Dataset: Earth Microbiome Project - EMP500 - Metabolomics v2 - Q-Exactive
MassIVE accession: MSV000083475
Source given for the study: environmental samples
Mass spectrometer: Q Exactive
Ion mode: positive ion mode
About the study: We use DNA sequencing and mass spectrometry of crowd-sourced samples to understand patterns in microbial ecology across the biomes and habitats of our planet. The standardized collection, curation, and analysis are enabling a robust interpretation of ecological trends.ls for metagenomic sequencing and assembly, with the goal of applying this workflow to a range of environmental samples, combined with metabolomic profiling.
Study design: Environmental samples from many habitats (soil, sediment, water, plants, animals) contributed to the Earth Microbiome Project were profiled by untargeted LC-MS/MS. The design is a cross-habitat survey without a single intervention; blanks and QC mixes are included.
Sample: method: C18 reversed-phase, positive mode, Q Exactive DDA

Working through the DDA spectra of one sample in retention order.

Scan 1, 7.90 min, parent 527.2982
• 527.2967,14 <C29H44NaO7+ (precursor)>
• 471.2348,100 <C25H36NaO7+ (C4H8 lost)>
• 443.2411,5 <C24H36NaO6+ (C5H8O lost)>
• 425.2298,19 <C24H34NaO5+>
• 415.1758,14
• 387.1766,5 <C20H28NaO6+>
• 381.2406,5 <C23H34NaO3+>
• 369.1652,7
• 353.1723,4 <C20H26NaO4+>
• 206.0916,15
• 205.0822,4
• 191.0679,20 <C9H12NaO3+>
ID: Ion C29H44NaO7+, likely [M+Na]+ of C29H44O7; structure open.

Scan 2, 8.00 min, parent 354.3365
• 319.2987,40 <C22H39O+ (H2O + NH3 lost)>
• 123.1166,24 <C9H15+>
• 111.1166,54 <C8H15+>
• 109.1011,37 <C8H13+>
• 97.1012,100 <C7H13+>
• 95.0856,71 <C7H11+>
• 85.1012,30 <C6H13+>
• 83.0856,98 <C6H11+>
• 81.0700,71 <C6H9+>
• 71.0858,43 <C5H11+>
• 69.0702,95 <C5H9+>
• 67.0546,24 <C5H7+>
• 57.0703,51 <C4H9+>
• 55.0547,29 <C4H7+>
ID: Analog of FA 22:1 amide; mass difference +15.9949, +O. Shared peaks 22, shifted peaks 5. Formula C22H43NO2, [M+H]+. The scaffold is a hypothesis.

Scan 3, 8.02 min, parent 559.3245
• 559.3248,10 <C30H48NaO8+ (precursor)>
• 499.3029,34 <C28H44NaO6+ (C2H4O2 lost)>
• 415.2452,100 <C23H36NaO5+>
• 373.2337,8 <C21H34NaO4+>
• 289.1773,24 <C16H26NaO3+>
• 57.0704,7 <C4H9+>
ID: Ion C30H48NaO8+, likely [M+Na]+ of C30H48O8; structure open.

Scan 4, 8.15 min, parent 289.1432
• 289.1438,56 <C17H21O4+ (precursor)>
• 274.1197,82 <C16H18O4+•>
• 257.1172,100 <C16H17O3+ (CH4O lost)>
• 242.0931,20 <C15H14O3+•>
• 233.1176,11 <C14H17O3+ (C3H4O lost)>
• 229.0857,10 <C14H13O3+ (C3H8O lost)>
• 228.0780,35 <C14H12O3+•>
• 227.0697,10 <C14H11O3+ (C3H10O lost)>
• 226.0988,44 <C15H14O2+•>
• 205.1226,11 <C13H17O2+ (C4H4O2 lost)>
• 168.0778,55 <C9H12O3+•>
• 160.1391,8
• 90.9768,26
• 57.0704,12 <C4H9+>
ID: The ion is C17H21O4+.

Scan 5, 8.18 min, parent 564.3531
• 399.3219,5
• 347.1855,69 <C20H27O5+>
• 319.1900,14 <C19H27O4+>
• 314.6838,5
• 287.8170,5
• 254.2298,6
• 221.1516,7
• 181.1209,6
• 74.0935,4
• 69.0702,5 <C5H9+>
• 57.0704,100 <C4H9+>
ID: The ion is C31H50NO8+.

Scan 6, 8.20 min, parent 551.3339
• 551.3336,41 <C32H48NaO6+ (precursor)>
• 425.2659,61 <C25H38NaO4+>
• 385.2735,29 <C25H37O3+>
• 365.2448,23 <C23H34NaO2+>
• 343.2630,100 <C23H35O2+>
• 287.2002,22 <C19H27O2+>
• 231.1378,10 <C15H19O2+>
• 175.0752,8 <C11H11O2+>
• 57.0703,33 <C4H9+>
ID: Ion C32H48NaO6+, likely [M+Na]+ of C32H48O6; structure open.

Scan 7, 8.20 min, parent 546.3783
• 385.2734,100 <C25H37O3+>
• 343.2631,13 <C23H35O2+>
• 57.0704,35 <C4H9+>
ID: Ion C32H52NO6+, likely [M+NH4]+ of C32H48O6; structure open. Likely class: Prenol lipids.

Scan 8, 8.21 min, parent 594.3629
• 415.2476,11 <C25H35O5+>
• 389.2332,12
• 373.2358,10
• 371.2220,8 <C23H31O4+>
• 359.1860,16 <C21H27O5+>
• 333.1702,7 <C19H25O5+>
• 303.1957,7 <C19H27O3+>
• 289.1432,18 <C17H21O4+>
• 261.1117,14 <C15H17O4+>
• 219.1382,12 <C14H19O2+>
• 209.1527,9 <C13H21O2+>
• 179.1063,12 <C11H15O2+>
• 135.0801,6 <C9H11O+>
• 57.0704,100 <C4H9+>
ID: Ion C32H52NO9+, likely [M+NH4]+ of C32H48O9; structure open.

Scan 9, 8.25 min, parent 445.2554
• 445.2554,92 <C24H38NaO6+ (precursor)>
• 385.2346,92 <C22H34NaO4+ (C2H4O2 lost)>
• 345.2431,8 <C22H33O3+>
• 321.2410,5
• 279.1947,11 <C17H27O3+>
• 261.1851,5 <C17H25O2+>
• 259.1668,28 <C15H24NaO2+>
• 235.1698,4 <C15H23O2+>
• 179.1066,21 <C11H15O2+>
• 151.1115,6 <C10H15O+>
• 149.0573,13 <C7H10NaO2+>
• 127.0753,14 <C7H11O2+>
• 69.0700,6 <C5H9+>
• 57.0703,100 <C4H9+>
ID: Ion C24H38NaO6+, likely [M+Na]+ of C24H38O6; structure open.

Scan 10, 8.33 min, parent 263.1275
• 263.1277,100 <C15H19O4+ (precursor)>
• 245.1173,17 <C15H17O3+ (H2O lost)>
• 235.1331,2 <C14H19O3+ (CO lost)>
• 217.1222,14 <C14H17O2+ (CH2O2 lost)>
• 207.0653,6 <C11H11O4+ (C4H8 lost)>
• 199.1111,3 <C14H15O+ (CH2O2 + H2O lost)>
• 189.1273,6 <C13H17O+ (C2H2O3 lost)>
• 189.0546,22 <C11H9O3+ (C4H10O lost)>
• 179.0712,2
• 173.1325,3 <C13H17+ (C2H2O4 lost)>
• 171.1163,3 <C13H15+ (C2H4O4 lost)>
• 161.0594,4 <C10H9O2+>
• 133.0648,2 <C9H9O+>
• 57.0704,18 <C4H9+>
ID: Ion C15H19O4+, likely [M+H]+ of C15H18O4; structure open.

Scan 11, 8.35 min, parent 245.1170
• 245.1171,100 <C15H17O3+ (precursor)>
• 227.1065,13 <C15H15O2+ (H2O lost)>
• 217.1222,61 <C14H17O2+ (CO lost)>
• 203.1066,7 <C13H15O2+ (C2H2O lost)>
• 202.0982,10 <C13H14O2+•>
• 199.1118,24 <C14H15O+ (CH2O2 lost)>
• 189.1276,21 <C13H17O+ (C2O2 lost)>
• 189.0914,7 <C12H13O2+ (C3H4O lost)>
• 177.0912,11 <C11H13O2+ (C4H4O lost)>
• 171.1165,13 <C13H15+ (C2H2O3 lost)>
• 159.0805,10 <C11H11O+ (C4H6O2 lost)>
• 151.0757,7 <C9H11O2+ (C6H6O lost)>
• 135.0440,10 <C8H7O2+>
• 57.0703,9 <C4H9+>
ID: The ion is C15H17O3+.

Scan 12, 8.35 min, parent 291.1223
• 291.1225,62 <C16H19O5+ (precursor)>
• 273.1115,25 <C16H17O4+ (H2O lost)>
• 263.1277,47 <C15H19O4+ (CO lost)>
• 245.1171,100 <C15H17O3+ (CH2O2 lost)>
• 227.1066,16 <C15H15O2+ (CH2O2 + H2O lost)>
• 217.1223,41 <C14H17O2+ (C2H2O3 lost)>
• 199.1113,16 <C14H15O+ (C2H4O4 lost)>
• 189.1272,17 <C13H17O+>
• 189.0540,11 <C11H9O3+>
• 171.1165,9 <C13H15+>
• 139.0754,10
• 135.0441,16
• 111.0804,16 <C7H11O+>
• 57.0703,29
ID: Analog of 8,9-epoxy-14-oxo-germacra-1,10E,4,5Z,7,11-trienolide (C=C1C(=O)OC2C=C(C)CCC=C(C=O)C3OC3C12); mass difference +30.0106, +CH2O. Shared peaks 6, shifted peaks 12. Formula C16H18O5, [M+H]+. Treat the relationship as a lead only.

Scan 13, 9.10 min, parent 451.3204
• 451.3185,22 <C30H43O3+ (precursor)>
• 395.2577,100 <C26H35O3+ (C4H8 lost)>
• 367.2643,9
• 339.1965,33
• 311.1992,11
• 274.8588,4
• 231.2023,4
• 101.0468,5
• 57.0703,61 <C4H9+>
ID: The ion is C30H43O3+.

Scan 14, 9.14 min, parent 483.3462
• 397.2740,37 <C26H37O3+ (C5H10O lost)>
• 341.2101,12 <C22H29O3+>
• 195.1375,12 <C12H19O2+>
• 191.9150,6
• 149.1322,7 <C11H17+>
• 139.0515,5
• 132.0475,5
• 118.0721,5
• 111.1005,6
• 111.0803,5 <C7H11O+>
• 109.1012,11 <C8H13+>
• 85.1012,8 <C6H13+>
• 71.0857,15 <C5H11+>
• 57.0703,100 <C4H9+>
ID: The ion is C31H47O4+.

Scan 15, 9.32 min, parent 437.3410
• 437.3409,38 <C30H45O2+ (precursor)>
• 381.2786,26 <C26H37O2+ (C4H8 lost)>
• 325.2166,4 <C22H29O2+>
• 311.2009,5 <C21H27O2+>
• 297.1856,4 <C20H25O2+>
• 255.1382,4 <C17H19O2+>
• 233.1900,100 <C16H25O+>
• 233.1536,6 <C15H21O2+>
• 217.1584,6 <C15H21O+>
• 175.1115,7 <C12H15O+>
• 173.1325,8 <C13H17+>
• 57.0703,19 <C4H9+>
ID: The ion is C30H45O2+.
